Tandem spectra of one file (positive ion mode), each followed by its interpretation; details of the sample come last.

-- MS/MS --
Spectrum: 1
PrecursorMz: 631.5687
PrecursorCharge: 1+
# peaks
93.070 685 C7H9+
95.086 4978 C7H11+
97.102 2098 C7H13+
107.086 593 C8H11+
109.102 3318 C8H13+
111.117 939 C8H15+
121.102 1378 C9H13+
123.117 1719 C9H15+
135.118 1053 C10H15+
137.133 909 C10H17+
149.133 487 C11H17+
267.270 782 C18H35O+
291.270 998 C20H35O+
631.569 9999 precursor
Assignment: Ion formula C41H75O4+; adduct and structure open. Likely class: Glycerolipids. Retention time: 19.2 min.

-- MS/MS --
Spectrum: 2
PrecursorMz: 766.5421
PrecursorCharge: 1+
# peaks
91.055 594 C7H7+
93.070 524 C7H9+
95.086 1192 C7H11+
109.102 713 C8H13+
119.086 792 C9H11+
121.102 584 C9H13+
131.086 486 C10H11+
133.102 559 C10H13+
135.117 494 C10H15+
184.074 3906 C5H15NO4P+
203.181 861 C15H23+
265.254 690 C18H33O+
339.291 4157 C21H39O3+
625.522 9999 C41H69O4+ loss of C2H8NO4P
Assignment: Ion formula C43H77NO8P+; adduct and structure open. Likely class: Glycerophospholipids. Retention time: 19.4 min.

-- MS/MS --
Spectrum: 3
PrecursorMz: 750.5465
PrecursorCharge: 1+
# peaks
93.070 1428 C7H9+
95.086 1747 C7H11+
99.117 1176 C7H15+
107.086 1200 C8H11+
109.102 1069 C8H13+
119.086 1052 C9H11+
121.102 1111 C9H13+
133.102 1240 C10H13+
184.074 5312 C5H15NO4P+
354.281 3322 C24H36NO+
361.276 6489 C23H37O3+
387.291 5458 C25H39O3+
390.279 1643 C20H41NO4P+
609.527 9999 C41H69O3+ loss of C2H8NO4P
Assignment: Ion formula C43H77NO7P+; adduct and structure open. Likely class: Glycerophospholipids. Retention time: 20.1 min.

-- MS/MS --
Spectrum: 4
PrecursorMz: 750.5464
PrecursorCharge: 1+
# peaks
91.055 815 C7H7+
93.070 939 C7H9+
95.086 1088 C7H11+
107.086 767 C8H11+
119.086 1028 C9H11+
121.102 792 C9H13+
133.102 832 C10H13+
203.181 748 C15H23+
266.286 1357 C18H36N+
292.302 895 C20H38N+
361.276 3696 C23H37O3+
364.263 1772 C18H39NO4P+
387.291 9999 C25H39O3+
390.279 1313 C20H41NO4P+
Assignment: Ion formula C43H77NO7P+; adduct and structure open. Likely class: Glycerophospholipids. Retention time: 20.4 min.

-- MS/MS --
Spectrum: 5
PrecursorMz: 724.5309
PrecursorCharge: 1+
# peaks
91.055 778 C7H7+
93.070 726 C7H9+
95.086 954 C7H11+
105.070 803 C8H9+
107.086 736 C8H11+
119.086 1396 C9H11+
121.102 733 C9H13+
129.055 1057 C6H9O3+
133.102 809 C10H13+
203.180 1693 C15H23+
266.285 2575 C18H36N+
269.228 789 C20H29+
361.275 9999 C23H37O3+
364.263 3149 C18H39NO4P+
Assignment: Ion formula C41H75NO7P+; adduct and structure open. Likely class: Glycerophospholipids. Retention time: 20.4 min.

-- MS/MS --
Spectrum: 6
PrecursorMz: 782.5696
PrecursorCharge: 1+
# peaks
146.983 9999 C2H5NaO4P+
184.074 225
265.254 217
441.240 319
467.256 315
577.522 4397 C37H69O4+
599.504 6318
723.497 2500 C39H73NaO8P+ loss of C3H9N
782.571 1084 precursor
Assignment: [M+Na]+ of PC 34:1, C42H82NO8P. Retention time: 20.5 min.

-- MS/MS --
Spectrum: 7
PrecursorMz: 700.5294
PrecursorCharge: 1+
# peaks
95.086 392 C7H11+
109.102 236 C8H13+
266.285 1084 C18H36N+
311.259 912
337.275 9999 C21H37O3+
339.290 337
364.263 1521 C18H39NO4P+
Assignment: C39H74NO7P, seen as [M+H]+: PE O-34:3. Sum composition; the individual chains are not resolved. Belongs to ether phosphatidylethanolamine. Retention time: 20.7 min.

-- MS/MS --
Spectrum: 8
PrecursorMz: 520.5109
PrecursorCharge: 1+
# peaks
252.270 1280 C17H34N+
256.265 214
264.270 9999 C18H34N+
282.281 2160 C18H36NO+
Assignment: Level 3: Cer 18:1;O2/16:0 | C34H67NO3 | [M+H-H2O]+. Retention time: 20.9 min.

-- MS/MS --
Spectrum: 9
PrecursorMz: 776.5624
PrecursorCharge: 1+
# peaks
93.070 210
184.074 9999 C5H15NO4P+
185.078 1947
186.079 575
266.286 378
364.264 460 C18H39NO4P+
413.307 1550 C27H41O3+
Assignment: Ion formula C45H79NO7P+; adduct and structure open. Likely class: Glycerophospholipids. Retention time: 21.0 min.

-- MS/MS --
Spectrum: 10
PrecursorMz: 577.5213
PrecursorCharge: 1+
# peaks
95.086 3835 C7H11+
97.102 2182 C7H13+
109.102 2619 C8H13+
111.117 1062 C8H15+
121.102 1566 C9H13+
123.117 1383 C9H15+
135.118 1589 C10H15+
137.133 792 C10H17+
149.133 726 C11H17+
237.223 660 C16H29O+
239.238 1022 C16H31O+
247.243 529 C18H31+
265.254 1319 C18H33O+
577.522 9999 precursor
Assignment: Ion formula C37H69O4+; adduct and structure open. Likely class: Glycerolipids. Retention time: 21.1 min.

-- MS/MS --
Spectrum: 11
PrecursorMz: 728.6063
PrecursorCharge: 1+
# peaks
95.086 984 C7H11+
118.084 656
164.009 1171
264.270 3820 C18H34N+
266.286 1198 C18H36N+
267.289 1033
268.293 704
338.279 666
340.292 670
363.290 6339 C23H39O3+
364.295 9999
365.263 1226
365.298 6897
565.522 1252 C36H69O4+ loss of C6H13NO4
Assignment: [M+H]+ of HexCer 18:1;O2/18:0, C42H81NO8 (rule-based lipid annotation). Double-bond positions are not determined. Retention time: 21.2 min.

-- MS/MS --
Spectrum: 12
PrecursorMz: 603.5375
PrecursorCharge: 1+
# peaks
93.070 856 C7H9+
95.086 4113 C7H11+
97.102 3005 C7H13+
107.086 937 C8H11+
109.102 2815 C8H13+
111.117 1660 C8H15+
121.102 3056 C9H13+
123.117 1268 C9H15+
135.118 3303 C10H15+
149.133 1562 C11H17+
153.128 665 C10H17O+
247.243 1667 C18H31+
265.254 4279 C18H33O+
603.538 9999 precursor
Assignment: Ion formula C39H71O4+; adduct and structure open. Likely class: Glycerolipids. Retention time: 21.3 min.

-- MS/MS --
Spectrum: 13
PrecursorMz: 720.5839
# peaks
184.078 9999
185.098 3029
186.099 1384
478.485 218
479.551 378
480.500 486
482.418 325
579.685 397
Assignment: No confident match or formula. Retention time: 21.4 min.

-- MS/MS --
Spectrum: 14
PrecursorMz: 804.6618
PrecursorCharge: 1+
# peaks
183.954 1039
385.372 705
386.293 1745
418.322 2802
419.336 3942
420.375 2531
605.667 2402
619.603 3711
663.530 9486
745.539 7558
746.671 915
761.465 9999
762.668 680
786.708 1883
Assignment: Unassigned. Retention time: 21.7 min.

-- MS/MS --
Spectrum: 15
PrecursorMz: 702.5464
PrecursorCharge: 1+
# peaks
95.086 255
97.101 283
109.102 223
121.102 270
135.117 238
265.253 289
266.285 1050 C18H36N+
294.316 386
311.259 3308 C19H35O3+
313.275 765 C19H37O3+
339.291 9999 C21H39O3+
364.263 1429 C18H39NO4P+
392.294 413 C20H43NO4P+
Assignment: C39H77NO7P+; most likely C39H76NO7P as [M+H]+. No structure assigned. Likely class: Glycerophospholipids. Retention time: 22.1 min.

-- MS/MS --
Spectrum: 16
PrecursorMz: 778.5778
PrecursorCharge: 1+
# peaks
91.055 526 C7H7+
93.070 898 C7H9+
95.086 956 C7H11+
105.070 486 C8H9+
107.086 550 C8H11+
109.102 447 C8H13+
119.086 668 C9H11+
121.102 648 C9H13+
131.086 452 C10H11+
133.102 584 C10H13+
146.982 1011
294.317 1575 C20H40N+
387.291 9999 C25H39O3+
392.294 1861 C20H43NO4P+
Assignment: Ion formula C45H81NO7P+; adduct and structure open. Likely class: Glycerophospholipids. Retention time: 22.2 min.

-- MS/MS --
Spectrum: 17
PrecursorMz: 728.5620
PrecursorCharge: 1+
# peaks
95.086 752 C7H11+
97.102 458 C7H13+
109.102 557 C8H13+
121.102 332
135.117 340
266.285 415 C18H36N+
292.301 800 C20H38N+
294.317 657 C20H40N+
337.276 6825 C21H37O3+
339.291 9999 C21H39O3+
364.262 750 C18H39NO4P+
365.307 4516 C23H41O3+
390.279 1417 C20H41NO4P+
392.294 990 C20H43NO4P+
Assignment: C41H79NO7P+; most likely C41H78NO7P as [M+H]+. No structure assigned. Likely class: Glycerophospholipids. Retention time: 22.2 min.

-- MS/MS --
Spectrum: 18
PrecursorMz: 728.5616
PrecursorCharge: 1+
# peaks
95.086 1400 C7H11+
97.102 657 C7H13+
109.102 976 C8H13+
121.102 478 C9H13+
123.117 516 C9H15+
135.118 454 C10H15+
266.285 1449 C18H36N+
273.259 591 C20H33+
294.317 873 C20H40N+
337.275 7265 C21H37O3+
339.291 2788 C21H39O3+
364.262 1622 C18H39NO4P+
365.306 9999 C23H41O3+
392.294 1256 C20H43NO4P+
Assignment: C41H79NO7P+; most likely C41H78NO7P as [M+H]+. No structure assigned. Likely class: Glycerophospholipids. Retention time: 22.4 min.

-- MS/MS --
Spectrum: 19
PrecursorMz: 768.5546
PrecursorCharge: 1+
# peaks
120.967 5082
145.999 538 C2H6NNaO3P+
164.009 9999 C2H8NNaO4P+
265.254 320
441.240 721 C21H39NaO6P+
443.256 322
461.267 292
605.554 7646 C39H73O4+ loss of C2H7NNaO4P
606.556 325
627.536 7807 C39H72NaO4+ loss of C2H8NO4P
628.539 296
645.546 285
725.513 1998 C39H75NaO8P+ loss of C2H5N
768.556 573 precursor
Assignment: [M+Na]+ of PE 36:1, C41H80NO8P. Retention time: 22.5 min.

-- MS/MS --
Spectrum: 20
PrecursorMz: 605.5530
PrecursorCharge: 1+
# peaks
95.086 4118 C7H11+
97.102 2495 C7H13+
109.102 2695 C8H13+
111.117 1412 C8H15+
121.102 1443 C9H13+
123.117 1313 C9H15+
135.117 1538 C10H15+
137.133 640 C10H17+
149.133 761 C11H17+
151.149 459 C11H19+
247.243 868 C18H31+
265.254 2124 C18H33O+
267.269 1031 C18H35O+
605.553 9999 precursor
Assignment: Ion formula C39H73O4+; adduct and structure open. Likely class: Glycerolipids. Retention time: 22.5 min.

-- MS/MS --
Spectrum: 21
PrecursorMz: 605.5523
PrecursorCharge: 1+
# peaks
95.086 5649 C7H11+
97.102 3447 C7H13+
107.086 616 C8H11+
109.102 3515 C8H13+
111.117 1686 C8H15+
121.102 1850 C9H13+
123.117 1971 C9H15+
135.118 1910 C10H15+
137.133 808 C10H17+
149.133 868 C11H17+
247.243 1075 C18H31+
265.254 2232 C18H33O+
267.270 1038 C18H35O+
605.554 9999 precursor
Assignment: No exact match. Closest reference: DG 34:1 ([M+H-H2O]+ 577.5190), shifted by +28.0313 (+C2H4). That gives C39H73O4+. The link is tentative. Retention time: 22.6 min.

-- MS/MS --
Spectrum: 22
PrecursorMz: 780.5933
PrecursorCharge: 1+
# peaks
93.070 509 C7H9+
95.086 1057 C7H11+
105.070 341
107.086 382
109.102 551 C8H13+
121.102 640 C9H13+
135.117 438 C10H15+
266.285 1031 C18H36N+
292.301 490 C20H38N+
364.262 1527 C18H39NO4P+
389.306 360
390.278 843 C20H41NO4P+
391.322 5206 C25H43O3+
417.338 9999 C27H45O3+
Assignment: C45H83NO7P+; most likely C45H82NO7P as [M+H]+. No structure assigned. Likely class: Glycerophospholipids. Retention time: 22.7 min.

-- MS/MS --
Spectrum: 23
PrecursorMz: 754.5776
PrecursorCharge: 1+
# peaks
93.070 562 C7H9+
95.086 1294 C7H11+
107.086 551 C8H11+
109.102 715 C8H13+
121.102 793 C9H13+
123.118 439 C9H15+
129.055 437 C6H9O3+
135.118 540 C10H15+
266.285 950 C18H36N+
294.317 1149 C20H40N+
363.291 9403 C23H39O3+
364.263 1531 C18H39NO4P+
391.322 9999 C25H43O3+
392.294 1816 C20H43NO4P+
Assignment: Ion formula C43H81NO7P+; adduct and structure open. Likely class: Glycerophospholipids. Retention time: 22.7 min.

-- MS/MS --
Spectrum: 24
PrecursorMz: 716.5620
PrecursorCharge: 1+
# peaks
95.086 446 C7H11+
97.102 301
121.102 323
135.117 312
184.074 496 C5H15NO4P+
265.254 300
280.301 980 C19H38N+
311.259 421 C19H35O3+
325.275 4948 C20H37O3+
339.291 9999 C21H39O3+
353.307 2069 C22H41O3+
367.322 784 C23H43O3+
378.279 1231 C19H41NO4P+
392.294 606 C20H43NO4P+
Assignment: C40H79NO7P+; most likely C40H78NO7P as [M+H]+. No structure assigned. Likely class: Glycerophospholipids. Retention time: 22.7 min.

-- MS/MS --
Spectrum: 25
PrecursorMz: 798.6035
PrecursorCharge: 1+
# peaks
95.086 826 C7H11+
97.102 430 C7H13+
109.102 595 C8H13+
121.102 495 C9H13+
135.118 385
146.982 5761
167.981 464
184.074 9999 C5H15NO4P+
265.254 634 C18H33O+
593.553 2673 C38H73O4+
615.535 2922
657.585 9696 C43H77O4+ loss of C2H8NO4P
738.550 362
739.529 1317 C42H76O8P+ loss of C3H9N
Assignment: Ion formula C45H85NO8P+; adduct and structure open. Likely class: Glycerophospholipids. Retention time: 22.8 min.

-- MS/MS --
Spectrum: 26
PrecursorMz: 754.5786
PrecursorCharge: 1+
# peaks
93.070 945 C7H9+
95.086 869 C7H11+
107.086 785 C8H11+
109.102 514 C8H13+
121.102 954 C9H13+
129.055 967 C6H9O3+
131.086 427 C10H11+
135.118 709 C10H15+
159.118 455 C12H15+
205.196 1300 C15H25+
271.243 1601 C20H31+
294.317 1910 C20H40N+
363.291 9999 C23H39O3+
392.294 2949 C20H43NO4P+
Assignment: Ion formula C43H81NO7P+; adduct and structure open. Likely class: Glycerophospholipids. Retention time: 22.9 min.

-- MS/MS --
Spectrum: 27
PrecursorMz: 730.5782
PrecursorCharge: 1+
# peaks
95.086 318
97.102 290
109.102 231
266.286 765 C18H36N+
293.286 332
313.275 298
339.291 2318 C21H39O3+
364.263 1399 C18H39NO4P+
367.323 9999 C23H43O3+
392.295 313
Assignment: Ion formula C41H81NO7P+; adduct and structure open. Likely class: Glycerophospholipids. Retention time: 23.0 min.

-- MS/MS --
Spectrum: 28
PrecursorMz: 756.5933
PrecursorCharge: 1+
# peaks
95.086 297
97.102 274
109.102 237
121.102 210
135.118 208
292.301 770 C20H38N+
293.285 359
339.291 1073 C21H39O3+
367.322 9999 C23H43O3+
390.279 1494 C20H41NO4P+
Assignment: Ion formula C43H83NO7P+; adduct and structure open. Likely class: Glycerophospholipids. Retention time: 23.1 min.

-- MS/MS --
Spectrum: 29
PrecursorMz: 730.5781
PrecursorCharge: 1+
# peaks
95.086 246
97.102 221
121.102 230
135.117 220
265.254 288
294.317 738 C20H40N+
339.291 9999 C21H39O3+
364.263 230
367.322 1559 C23H43O3+
392.294 1442 C20H43NO4P+
Assignment: Ion formula C41H81NO7P+; adduct and structure open. Likely class: Glycerophospholipids. Retention time: 23.2 min.

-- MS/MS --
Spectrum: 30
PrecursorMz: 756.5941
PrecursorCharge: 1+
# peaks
95.086 621 C7H11+
97.102 514 C7H13+
120.967 836
164.009 1964
292.301 877 C20H38N+
339.291 3332 C21H39O3+
364.263 671 C18H39NO4P+
367.322 9999 C23H43O3+
390.279 1391 C20H41NO4P+
393.338 4047 C25H45O3+
592.576 1222
593.581 976
712.535 1379
713.538 1149 C40H76NO7P+•
Assignment: Ion formula C43H83NO7P+; adduct and structure open. Likely class: Glycerophospholipids. Retention time: 23.2 min.

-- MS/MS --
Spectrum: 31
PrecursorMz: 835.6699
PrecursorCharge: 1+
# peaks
146.983 1199 C2H5NaO4P+
612.611 242
630.622 249
652.604 9999
776.598 4316 C44H84NNaO6P+ loss of C3H9N
835.671 416 precursor
Assignment: [M+Na]+ of SM 42:2;O2, C47H93N2O6P. Retention time: 23.4 min.

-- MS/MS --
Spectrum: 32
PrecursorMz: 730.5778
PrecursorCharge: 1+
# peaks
135.117 205
266.285 469 C18H36N+
294.317 285
311.260 560 C19H35O3+
339.291 7529 C21H39O3+
364.263 1548 C18H39NO4P+
367.322 9999 C23H43O3+
392.294 1009 C20H43NO4P+
712.566 263
Assignment: Ion formula C41H81NO7P+; adduct and structure open. Likely class: Glycerophospholipids. Retention time: 23.4 min.

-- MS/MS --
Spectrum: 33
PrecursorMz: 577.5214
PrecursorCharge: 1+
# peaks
95.086 4135 C7H11+
97.102 2225 C7H13+
109.102 2832 C8H13+
111.117 910 C8H15+
121.102 1278 C9H13+
123.117 1451 C9H15+
135.118 1274 C10H15+
137.133 668 C10H17+
149.133 672 C11H17+
151.149 428 C11H19+
239.238 1559 C16H31O+
247.243 814 C18H31+
265.254 1893 C18H33O+
577.522 9999 precursor
Assignment: Ion formula C37H69O4+; adduct and structure open. Likely class: Glycerolipids. Retention time: 23.4 min.

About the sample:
Species: Homo sapiens
MS platform: LTQ Orbitrap Velos
Preparation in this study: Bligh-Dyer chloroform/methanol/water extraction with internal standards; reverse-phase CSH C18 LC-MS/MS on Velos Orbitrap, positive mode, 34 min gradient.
Run details: time: 48 h; material: cells; strain: HEK293T; treatment: viral protein orf7a plasmid
Title: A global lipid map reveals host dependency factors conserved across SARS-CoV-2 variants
